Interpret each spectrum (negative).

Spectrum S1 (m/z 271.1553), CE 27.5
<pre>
1) 59.0139 (100%) <C2H3O2->
2) 271.1553 (93%) <C14H23O5- precursor>
3) 209.1550 (43%) <C13H21O2- (loss of CH2O3)>
4) 167.1443 (25%) <C11H19O->
5) 211.1342 (22%) <C12H19O3- (loss of C2H4O2)>
6) 227.1657 (8%) <C13H23O3- (loss of CO2)>
7) 253.1438 (8%)
8) 253.0510 (7%)
9) 191.1442 (6%) <C13H19O- (loss of CH4O4)>
10) 151.0035 (6%)
11) 125.0243 (5%) <C6H5O3->
12) 119.0505 (5%) <C8H7O->
13) 197.0608 (5%)
14) 63.0241 (4%) <C5H3->
</pre>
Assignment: Ion formula C14H23O5-; adduct and structure open.

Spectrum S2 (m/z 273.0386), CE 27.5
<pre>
1) 78.9591 (100%) <O3P->
2) 273.0382 (84%) <C7H14O9P- precursor>
3) 110.9854 (50%) <CH4O4P->
4) 241.0121 (16%) <C6H10O8P- (loss of CH4O)>
5) 96.9697 (7%) <H2O4P->
6) 117.0046 (5%)
7) 167.0202 (5%)
8) 125.0095 (4%) <C2H5O6->
9) 101.0095 (4%)
10) 141.0046 (3%)
11) 71.0140 (3%)
12) 168.9992 (2%)
13) 123.0306 (2%)
14) 240.9159 (2%)
</pre>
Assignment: Likely formula C7H15O9P ([M-H]-, ion C7H14O9P-).
Ranked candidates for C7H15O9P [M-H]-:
0.47 COP(=O)(O)OC1C(O)C(O)C(O)C(O)C1O
0.13 COP(=O)(O)OC1OC(CO)C(O)C(O)C1O
0.04 COP(=O)(O)OCC1OC(O)C(O)C(O)C1O
0.36 not listed

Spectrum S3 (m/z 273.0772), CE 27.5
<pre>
1) 99.0453 (100%) <C5H7O2->
2) 229.0871 (90%) <C14H13O3- (loss of CO2)>
3) 273.0770 (69%) <C15H13O5- precursor>
4) 175.0402 (58%) <C10H7O3- (loss of C5H6O2)>
5) 199.0400 (29%) <C12H7O3- (loss of C3H6O2)>
6) 171.0453 (25%) <C11H7O2->
7) 190.0637 (20%) <C11H10O3-•>
8) 239.1404 (18%)
9) 198.0326 (18%)
10) 153.0083 (16%)
11) 119.0505 (14%) <C8H7O->
12) 160.0168 (14%)
13) 214.0634 (11%) <C13H10O3-•>
14) 167.1187 (11%)
</pre>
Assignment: Ion formula C15H13O5-; adduct and structure open.

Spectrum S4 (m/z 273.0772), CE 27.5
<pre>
1) 125.0246 (100%) <C6H5O3->
2) 273.0771 (20%) <C15H13O5- precursor>
3) 57.0346 (16%) <C3H5O->
4) 123.0454 (14%) <C7H7O2->
5) 81.0347 (9%) <C5H5O->
6) 83.0140 (8%) <C4H3O2->
7) 65.0033 (7%) <C4HO->
8) 126.0280 (3%)
9) 119.0505 (2%)
10) 145.0303 (2%)
11) 99.0453 (1%)
12) 163.0767 (1%)
13) 59.0138 (1%)
</pre>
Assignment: Ion formula C15H13O5-; adduct and structure open.

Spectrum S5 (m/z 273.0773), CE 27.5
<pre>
1) 167.0351 (100%) <C8H7O4->
2) 273.0771 (63%) <C15H13O5- precursor>
3) 123.0454 (48%) <C7H7O2->
4) 81.0347 (27%) <C5H5O->
5) 119.0505 (22%) <C8H7O->
6) 125.0246 (14%) <C6H5O3->
7) 93.0347 (10%) <C6H5O->
8) 83.0139 (9%) <C4H3O2->
9) 179.0352 (9%) <C9H7O4- (loss of C6H6O)>
10) 151.0039 (5%)
11) 189.0560 (4%) <C11H9O3- (loss of C4H4O2)>
12) 168.0387 (4%)
13) 107.0141 (3%)
14) 65.0033 (3%) <C4HO->
</pre>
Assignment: [M-H]-, C15H14O5, O=C(CCc1ccc(O)cc1)c1c(O)cc(O)cc1O, phloretin [level 2].

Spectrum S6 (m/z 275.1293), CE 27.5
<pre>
1) 275.1292 (100%) <C16H19O4- precursor>
2) 247.1342 (74%) <C15H19O3- (loss of CO)>
3) 149.0246 (31%) <C8H5O3->
4) 189.0559 (29%) <C11H9O3- (loss of C5H10O)>
5) 204.0793 (22%) <C12H12O3-•>
6) 190.0636 (12%) <C11H10O3-•>
7) 220.0739 (11%) <C12H12O4-•>
8) 192.0795 (11%) <C11H12O3-•>
9) 177.0559 (11%) <C10H9O3- (loss of C6H10O)>
10) 137.0246 (9%) <C7H5O3->
11) 136.0168 (9%) <C7H4O3-•>
12) 165.0191 (8%) <C8H5O4->
13) 185.1337 (6%) <C14H17- (loss of C2H2O4)>
14) 248.1371 (5%)
</pre>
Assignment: Likely formula C16H20O4 ([M-H]-, ion C16H19O4-).
Ranked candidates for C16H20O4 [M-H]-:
0.36 CC(C)=CCC1=C(O)C(=O)C(CC=C(C)C)=C(O)C1=O
0.07 CC(C)=CCC1=C(O)C(=O)C(O)=C(CC=C(C)C)C1=O (in silico)
0.57 not listed

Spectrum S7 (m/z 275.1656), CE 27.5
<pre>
1) 275.1656 (100%) <C17H23O3- precursor>
2) 231.1755 (64%) <C16H23O- (loss of CO2)>
3) 81.0347 (58%) <C5H5O->
4) 109.0660 (38%) <C7H9O->
5) 233.1556 (8%) <C15H21O2- (loss of C2H2O)>
6) 191.1445 (7%) <C13H19O- (loss of C4H4O2)>
7) 203.1440 (6%) <C14H19O- (loss of C3H4O2)>
8) 163.1499 (4%) <C12H19->
9) 232.1788 (4%)
10) 83.0139 (3%) <C4H3O2->
11) 107.0507 (3%) <C7H7O->
12) 109.0298 (2%)
13) 189.1649 (2%)
14) 69.0347 (2%)
</pre>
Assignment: Likely formula C17H24O3 ([M-H]-, ion C17H23O3-).

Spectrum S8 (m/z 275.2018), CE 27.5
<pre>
1) 275.2018 (100%) <C18H27O2- precursor>
2) 231.2117 (10%) <C17H27- (loss of CO2)>
3) 59.0138 (6%) <C2H3O2->
4) 177.1653 (2%) <C13H21- (loss of C5H6O2)>
5) 192.9587 (1%)
6) 71.0138 (1%) <C3H3O2->
7) 257.1914 (1%) <C18H25O- (loss of H2O)>
8) 83.0504 (1%) <C5H7O->
9) 232.2153 (1%)
10) 231.1762 (1%) <C16H23O- (loss of C2H4O)>
11) 116.9287 (1%)
12) 203.1809 (1%) <C15H23- (loss of C3H4O2)>
</pre>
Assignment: Ion formula C18H27O2-; adduct and structure open. Class: Fatty Acyls.

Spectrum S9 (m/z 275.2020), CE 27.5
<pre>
1) 231.2117 (100%) <C17H27- (loss of CO2)>
2) 275.2017 (37%) <C18H27O2- precursor>
3) 59.0139 (15%) <C2H3O2->
4) 96.0984 (8%)
</pre>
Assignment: Ion formula C18H27O2-; adduct and structure open.

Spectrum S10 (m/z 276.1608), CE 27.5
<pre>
1) 190.1240 (100%) <C12H16NO- (loss of C4H6O2)>
2) 134.0978 (38%) <C9H12N->
3) 276.1607 (16%) <C16H22NO3- precursor>
4) 191.1276 (5%)
5) 194.9277 (3%)
6) 175.1004 (2%)
7) 152.9178 (1%)
8) 135.1013 (1%)
</pre>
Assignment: Likely formula C16H23NO3 ([M-H]-, ion C16H22NO3-).

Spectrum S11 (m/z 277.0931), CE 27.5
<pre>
1) 71.0139 (100%) <C3H3O2->
2) 101.0245 (52%) <C4H5O3->
3) 115.0403 (44%) <C5H7O3->
4) 85.0296 (43%) <C4H5O2->
5) 113.0246 (38%) <C5H5O3->
6) 59.0139 (37%) <C2H3O2->
7) 73.0295 (33%) <C3H5O2->
8) 161.0459 (31%) <C6H9O5->
9) 277.0939 (20%) <C11H17O8- precursor>
10) 89.0244 (15%) <C3H5O3->
11) 99.0089 (14%) <C4H3O3->
12) 83.0139 (11%) <C4H3O2->
13) 128.0358 (8%)
14) 159.0302 (8%) <C6H7O5->
</pre>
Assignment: Ion formula C11H17O8-; adduct and structure open.

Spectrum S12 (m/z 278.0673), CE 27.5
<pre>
1) 132.0304 (100%) <C4H6NO4->
2) 88.0405 (26%) <C3H6NO2->
3) 119.0505 (13%) <C8H7O->
4) 115.0039 (12%) <C4H3O4->
5) 278.0674 (6%) <C13H12NO6- precursor>
6) 71.0139 (5%) <C3H3O2->
7) 114.0198 (4%) <C4H4NO3->
8) 163.0402 (4%) <C9H7O3->
9) 145.0297 (3%)
10) 133.0338 (2%)
11) 162.0564 (1%)
12) 234.0778 (1%)
</pre>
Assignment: Likely formula C13H13NO6 ([M-H]-, ion C13H12NO6-). Class: Carboxylic acids and derivatives.
Ranked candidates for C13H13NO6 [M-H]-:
0.48 N-Coumaroyl-aspartic acid, O=C(O)CC(NC(=O)C=Cc1ccc(O)cc1)C(=O)O
0.52 not listed

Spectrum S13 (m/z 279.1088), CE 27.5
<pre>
1) 59.0139 (100%) <C2H3O2->
2) 279.1087 (72%) <C11H19O8- precursor>
3) 89.0246 (63%) <C3H5O3->
4) 71.0139 (47%) <C3H3O2->
5) 101.0246 (38%) <C4H5O3->
6) 119.0353 (29%) <C4H7O4->
7) 113.0247 (20%) <C5H5O3->
8) 117.0559 (15%) <C5H9O3->
9) 85.0296 (10%) <C4H5O2->
10) 99.0454 (8%) <C5H7O2->
11) 95.0140 (4%) <C5H3O2->
12) 58.0059 (4%)
13) 72.9931 (4%)
14) 131.0350 (4%)
</pre>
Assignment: Likely formula C11H20O8 ([M-H]-, ion C11H19O8-).

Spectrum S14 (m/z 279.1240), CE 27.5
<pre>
1) 139.0767 (100%) <C8H11O2->
2) 205.1235 (36%) <C13H17O2- (loss of C2H2O3)>
3) 168.0793 (26%) <C9H12O3-•>
4) 124.0532 (23%) <C7H8O2-•>
5) 187.1131 (18%) <C13H15O- (loss of C2H4O4)>
6) 122.0375 (17%) <C7H6O2-•>
7) 57.0345 (12%) <C3H5O->
8) 137.0611 (12%) <C8H9O2->
9) 279.1238 (9%) <C15H19O5- precursor>
10) 97.0296 (7%) <C5H5O2->
11) 109.0660 (7%) <C7H9O->
12) 121.0662 (6%) <C8H9O->
13) 190.0999 (5%)
14) 109.0297 (5%) <C6H5O2->
</pre>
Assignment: Likely formula C15H20O5 ([M-H]-, ion C15H19O5-).
Ranked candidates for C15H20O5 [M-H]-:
0.27 Phaseic acid, CC(C=CC1(O)C2(C)COC1(C)CC(=O)C2)=CC(=O)O
0.04 CC(C=CC12OCC1(O)CC(=O)CC2(C)C)=CC(=O)O
0.69 not listed

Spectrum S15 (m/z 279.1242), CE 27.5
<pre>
1) 139.0767 (100%) <C8H11O2->
2) 205.1236 (36%) <C13H17O2- (loss of C2H2O3)>
3) 168.0794 (23%) <C9H12O3-•>
4) 187.1132 (22%) <C13H15O- (loss of C2H4O4)>
5) 124.0532 (21%) <C7H8O2-•>
6) 122.0375 (19%) <C7H6O2-•>
7) 57.0346 (15%) <C3H5O->
8) 137.0611 (14%) <C8H9O2->
9) 279.1245 (9%) <C15H19O5- precursor>
10) 97.0299 (8%) <C5H5O2->
11) 111.0454 (7%) <C6H7O2->
12) 109.0660 (6%) <C7H9O->
13) 109.0299 (6%) <C6H5O2->
14) 190.1002 (5%)
</pre>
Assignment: Likely formula C15H20O5 ([M-H]-, ion C15H19O5-).
Ranked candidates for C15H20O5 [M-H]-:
0.27 Phaseic acid, CC(C=CC1(O)C2(C)COC1(C)CC(=O)C2)=CC(=O)O
0.04 CC(C=CC12OCC1(O)CC(=O)CC2(C)C)=CC(=O)O
0.69 not listed

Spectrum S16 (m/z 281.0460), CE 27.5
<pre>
1) 281.0458 (100%) <C16H9O5- precursor>
2) 253.0508 (56%) <C15H9O4- (loss of CO)>
3) 252.0427 (6%) <C15H8O4-•>
4) 225.0560 (5%) <C14H9O3- (loss of C2O2)>
5) 251.0349 (5%)
6) 224.0479 (5%)
7) 209.0613 (5%) <C14H9O2- (loss of C2O3)>
8) 223.0403 (4%)
9) 208.0530 (4%)
10) 135.0090 (4%)
11) 254.0543 (4%)
12) 91.0189 (3%)
13) 133.0299 (3%) <C8H5O2->
14) 195.0454 (3%) <C13H7O2- (loss of C3H2O3)>
</pre>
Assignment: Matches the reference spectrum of Pseudobaptigenin. Formula C16H10O5, ion [M-H]-, structure O=c1c(-c2ccc3c(c2)OCO3)coc2cc(O)ccc12. Compound class: Phenylpropanoids and polyketides / Isoflavonoids.

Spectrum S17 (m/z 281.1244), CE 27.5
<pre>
1) 59.0138 (100%) <C2H3O2->
2) 71.0139 (98%) <C3H3O2->
3) 150.0423 (90%)
4) 101.0245 (80%) <C4H5O3->
5) 89.0245 (62%) <C3H5O3->
6) 113.0246 (45%) <C5H5O3->
7) 85.0296 (43%) <C4H5O2->
8) 161.0457 (37%) <C6H9O5->
9) 133.0158 (26%)
10) 119.0351 (22%) <C4H7O4->
11) 73.0295 (22%) <C3H5O2->
12) 281.1239 (20%) <C11H21O8- precursor>
13) 83.0140 (12%) <C4H3O2->
14) 119.0715 (12%) <C5H11O3->
</pre>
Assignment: Likely formula C11H22O8 ([M-H]-, ion C11H21O8-).
Ranked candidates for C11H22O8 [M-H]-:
0.06 CC(O)C(O)CCOC1OC(CO)C(O)C(O)C1O
0.05 CC(C)(O)C(O)COC1OC(CO)C(O)C(O)C1O (in silico)
0.89 not listed

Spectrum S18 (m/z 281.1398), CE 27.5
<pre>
1) 59.0139 (100%) <C2H3O2->
2) 187.1131 (65%) <C13H15O- (loss of C2H6O4)>
3) 161.0974 (29%) <C11H13O->
4) 87.0089 (24%) <C3H3O3->
5) 219.1393 (20%) <C14H19O2- (loss of CH2O3)>
6) 189.0923 (6%) <C12H13O2- (loss of C3H8O3)>
7) 161.1338 (6%) <C12H17->
8) 281.1398 (5%) <C15H21O5- precursor>
9) 71.0503 (5%) <C4H7O->
10) 205.1241 (4%) <C13H17O2- (loss of C2H4O3)>
11) 107.0504 (4%) <C7H7O->
12) 121.0663 (4%) <C8H9O->
13) 145.0659 (4%) <C10H9O->
14) 139.1129 (4%)
</pre>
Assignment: Likely formula C15H22O5 ([M-H]-, ion C15H21O5-).

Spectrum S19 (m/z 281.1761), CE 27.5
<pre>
1) 59.0139 (100%) <C2H3O2->
2) 281.1761 (36%) <C16H25O4- precursor>
3) 119.0503 (5%) <C8H7O->
4) 111.0816 (5%) <C7H11O->
5) 221.1550 (4%)
6) 161.0250 (2%)
7) 219.1754 (1%)
8) 117.0345 (1%)
9) 57.0346 (1%)
</pre>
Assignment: Likely formula C16H26O4 ([M-H]-, ion C16H25O4-).

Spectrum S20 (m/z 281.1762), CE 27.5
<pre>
1) 59.0139 (100%) <C2H3O2->
2) 281.1762 (38%) <C16H25O4- precursor>
3) 263.1660 (2%)
4) 147.1178 (1%)
5) 96.9602 (1%)
6) 151.0769 (1%)
7) 60.0172 (1%)
</pre>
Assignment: Likely formula C16H26O4 ([M-H]-, ion C16H25O4-).

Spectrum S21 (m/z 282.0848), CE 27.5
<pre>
1) 150.0423 (100%) <C5H4N5O->
2) 133.0158 (31%)
3) 282.0847 (26%) <C10H12N5O5- precursor>
4) 108.0205 (10%) <C4H2N3O->
5) 126.0311 (5%) <C4H4N3O2->
6) 107.0364 (4%) <C4H3N4->
7) 151.0470 (2%)
8) 59.0139 (1%)
9) 134.0192 (1%)
</pre>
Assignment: Guanosine, C10H13N5O5, [M-H]-, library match (level 2). SMILES Nc1nc(=O)c2ncn(C3OC(CO)C(O)C3O)c2[nH]1. Compound class: Nucleosides, nucleotides, and analogues > Purine nucleosides. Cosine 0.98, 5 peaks.

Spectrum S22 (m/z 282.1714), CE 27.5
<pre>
1) 104.0355 (100%) <C3H6NO3->
2) 74.0248 (32%) <C2H4NO2->
3) 72.0092 (14%) <C2H2NO2->
4) 282.1713 (8%) <C15H24NO4- precursor>
5) 252.1608 (6%) <C14H22NO3- (loss of CH2O)>
6) 59.0139 (5%) <C2H3O2->
7) 119.0502 (4%)
8) 255.0305 (4%)
9) 147.0456 (3%)
10) 201.0260 (2%)
11) 97.0170 (1%)
12) 135.0092 (1%)
13) 220.1712 (1%)
14) 268.0383 (1%)
</pre>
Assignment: Likely formula C15H25NO4 ([M-H]-, ion C15H24NO4-). Class: Carboxylic acids and derivatives.

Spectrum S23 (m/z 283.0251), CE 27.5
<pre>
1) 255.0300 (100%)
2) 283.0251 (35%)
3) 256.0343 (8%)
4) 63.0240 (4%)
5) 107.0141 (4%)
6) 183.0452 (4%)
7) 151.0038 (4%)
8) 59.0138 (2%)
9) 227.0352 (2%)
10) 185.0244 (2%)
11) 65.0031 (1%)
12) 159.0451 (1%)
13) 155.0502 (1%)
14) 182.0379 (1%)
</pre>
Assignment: Ion formula C15H7O6-; adduct and structure open.

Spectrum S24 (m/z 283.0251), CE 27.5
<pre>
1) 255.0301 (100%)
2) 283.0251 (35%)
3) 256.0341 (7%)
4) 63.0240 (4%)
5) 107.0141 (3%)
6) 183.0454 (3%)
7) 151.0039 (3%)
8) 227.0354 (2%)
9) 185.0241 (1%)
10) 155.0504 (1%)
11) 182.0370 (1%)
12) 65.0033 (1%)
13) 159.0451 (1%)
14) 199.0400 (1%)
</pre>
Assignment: Ion formula C15H7O6-; adduct and structure open.

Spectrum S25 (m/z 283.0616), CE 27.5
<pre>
1) 283.0614 (100%) <C16H11O5- precursor>
2) 59.0139 (64%) <C2H3O2->
3) 255.0663 (37%) <C15H11O4- (loss of CO)>
4) 254.0586 (33%) <C15H10O4-•>
5) 109.0297 (12%) <C6H5O2->
6) 133.0297 (10%) <C8H5O2->
7) 240.0431 (9%) <C14H8O4-•>
8) 145.0295 (8%) <C9H5O2->
9) 268.0380 (8%) <C15H8O5-•>
10) 211.0762 (7%) <C14H11O2- (loss of C2O3)>
11) 213.0558 (7%) <C13H9O3- (loss of C3H2O2)>
12) 209.0612 (6%) <C14H9O2- (loss of C2H2O3)>
13) 255.0306 (6%)
14) 185.0608 (5%) <C12H9O2- (loss of C4H2O3)>
</pre>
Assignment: Ion formula C16H11O5-; adduct and structure open.

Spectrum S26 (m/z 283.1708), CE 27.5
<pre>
1) 107.0504 (100%) <C7H7O->
2) 163.1130 (96%) <C11H15O->
3) 283.1706 (85%) <C19H23O2- precursor>
4) 164.1164 (4%)
5) 108.0538 (3%)
6) 59.0139 (2%)
</pre>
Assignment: Likely formula C19H24O2 ([M-H]-, ion C19H23O2-). Class: Benzene and substituted derivatives.
Ranked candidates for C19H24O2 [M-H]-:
0.47 Cc1ccc(O)c(Cc2cc(C)cc(C(C)(C)C)c2O)c1
0.53 not listed

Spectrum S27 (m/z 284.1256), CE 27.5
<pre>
1) 284.1256 (100%) <C12H18N3O5- precursor>
2) 180.1145 (91%) <C9H14N3O->
3) 198.1250 (85%) <C9H16N3O2- (loss of C3H2O3)>
4) 108.0219 (69%) <C6H4O2-•>
5) 113.0723 (66%) <C5H9N2O->
6) 266.1149 (47%) <C12H16N3O4- (loss of H2O)>
7) 152.0117 (46%) <C7H4O4-•>
8) 153.0197 (27%) <C7H5O4->
9) 127.0515 (23%) <C5H7N2O2->
10) 109.0297 (18%) <C6H5O2->
11) 224.1043 (17%) <C10H14N3O3- (loss of C2H4O2)>
12) 83.0615 (11%) <C4H7N2->
13) 145.0620 (9%) <C5H9N2O3->
14) 242.1151 (9%) <C10H16N3O4- (loss of C2H2O)>
</pre>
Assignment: Ion formula C12H18N3O5-; adduct and structure open. Class: Carboxylic acids and derivatives.

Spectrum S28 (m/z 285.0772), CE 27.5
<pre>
1) 119.0504 (100%) <C8H7O->
2) 285.0768 (25%) <C16H13O5- precursor>
3) 133.0296 (18%)
4) 149.9960 (15%)
5) 165.0195 (13%) <C8H5O4->
6) 183.0299 (10%)
7) 151.0038 (9%)
8) 270.0535 (8%)
9) 107.0140 (5%)
10) 65.0033 (4%) <C4HO->
11) 120.0538 (4%)
12) 175.0402 (4%)
13) 121.0297 (3%) <C7H5O2->
14) 149.0246 (2%)
</pre>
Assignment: Formula C16H14O5, ion [M-H]-. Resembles Sakuranetin (COc1cc(O)c2c(c1)OC(c1ccc(O)cc1)CC2=O) but not peak for peak; possibly an isomer. The isomer 7-hydroxy-2-(4-hydroxyphenyl)-5-methoxy-2,3-dihydro-4h-chromen-4-one (COc1cc(O)cc2c1C(=O)CC(c1ccc(O)cc1)O2) fits about as well. Compound class: Phenylpropanoids and polyketides > Flavonoids. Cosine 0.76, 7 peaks.

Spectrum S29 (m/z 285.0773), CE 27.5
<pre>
1) 285.0774 (100%) <C16H13O5- precursor>
2) 134.0376 (78%) <C8H6O2-•>
3) 135.0090 (48%)
4) 149.0609 (34%) <C9H9O2->
5) 91.0191 (28%)
6) 78.9591 (24%)
7) 148.0168 (21%)
8) 153.0195 (18%) <C7H5O4->
9) 270.0532 (16%) <C15H10O5-•>
10) 180.0067 (15%)
11) 133.0297 (12%)
12) 108.0219 (7%)
13) 269.0456 (6%) <C15H9O5- (loss of CH4)>
14) 151.0036 (3%)
</pre>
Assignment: [M-H]- of Homobutein (C16H14O5); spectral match. COc1cc(C=CC(=O)c2ccc(O)cc2O)ccc1O.

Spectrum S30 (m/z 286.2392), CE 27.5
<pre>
1) 286.2389 (100%) <C16H32NO3- precursor>
2) 59.0138 (7%) <C2H3O2->
3) 240.2337 (3%) <C15H30NO- (loss of CH2O2)>
4) 242.2119 (2%)
5) 74.0612 (2%) <C3H8NO->
6) 134.0331 (1%)
7) 133.0295 (1%)
8) 61.9883 (1%)
9) 118.0514 (1%) <C4H8NO3->
10) 268.2282 (1%) <C16H30NO2- (loss of H2O)>
11) 70.0297 (1%) <C3H4NO->
12) 125.0245 (1%)
13) 271.0488 (1%)
14) 117.0713 (1%) <C9H9->
</pre>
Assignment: Ion formula C16H32NO3-; adduct and structure open.

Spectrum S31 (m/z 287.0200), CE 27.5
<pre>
1) 287.0201 (100%) <C14H7O7- precursor>
2) 215.0351 (10%) <C12H7O4- (loss of C2O3)>
3) 259.0251 (10%) <C13H7O6- (loss of CO)>
4) 95.0141 (6%)
5) 187.0406 (5%) <C11H7O3- (loss of C3O4)>
6) 163.0042 (3%)
7) 137.0248 (3%)
8) 151.0041 (3%)
9) 191.0352 (3%)
10) 161.0251 (2%)
11) 231.0300 (2%) <C12H7O5- (loss of C2O2)>
12) 177.0193 (2%)
13) 125.0247 (2%)
14) 173.0248 (2%)
</pre>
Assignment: Likely formula C14H8O7 ([M-H]-, ion C14H7O7-).
Ranked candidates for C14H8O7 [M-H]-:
0.10 7,8-dihydroxy-3-(3-hydroxy-4-oxopyran-2-yl)chromen-2-one, O=c1ccoc(-c2cc3ccc(O)c(O)c3oc2=O)c1O
0.90 not listed

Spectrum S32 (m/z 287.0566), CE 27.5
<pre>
1) 125.0246 (100%) <C6H5O3->
2) 259.0613 (70%) <C14H11O5- (loss of CO)>
3) 287.0564 (49%) <C15H11O6- precursor>
4) 243.0667 (15%) <C14H11O4- (loss of CO2)>
5) 177.0559 (14%)
6) 57.0345 (14%) <C3H5O->
7) 151.0039 (13%)
8) 83.0140 (12%) <C4H3O2->
9) 152.0117 (10%)
10) 65.0033 (8%) <C4HO->
11) 201.0562 (8%) <C12H9O3- (loss of C3H2O3)>
12) 178.9987 (7%)
13) 107.0139 (7%)
14) 173.0611 (5%) <C11H9O2->
</pre>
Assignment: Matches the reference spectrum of Dihydrokaempferol. Formula C15H12O6, ion [M-H]-, structure O=C1c2c(O)cc(O)cc2OC(c2ccc(O)cc2)C1O. Alternative with the same formula: Maesopsin (O=C1c2c(O)cc(O)cc2OC1(O)Cc1ccc(O)cc1).

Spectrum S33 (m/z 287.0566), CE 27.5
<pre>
1) 125.0246 (100%) <C6H5O3->
2) 161.0246 (37%) <C9H5O3->
3) 287.0563 (21%) <C15H11O6- precursor>
4) 57.0346 (17%) <C3H5O->
5) 83.0139 (8%) <C4H3O2->
6) 133.0298 (4%) <C8H5O2->
7) 177.0560 (3%)
8) 126.0279 (3%)
9) 81.0347 (2%)
10) 149.0608 (2%)
11) 135.0458 (2%)
12) 109.0297 (1%)
13) 162.0295 (1%)
14) 165.0195 (1%)
</pre>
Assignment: Ion formula C15H11O6-; adduct and structure open.

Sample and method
Source given for the study: Rhynchosia volubilis
MS platform: Q Exactive
Title: Reference metabolome of Rhynchosia volubilis, several tissues, redundant spectra removed
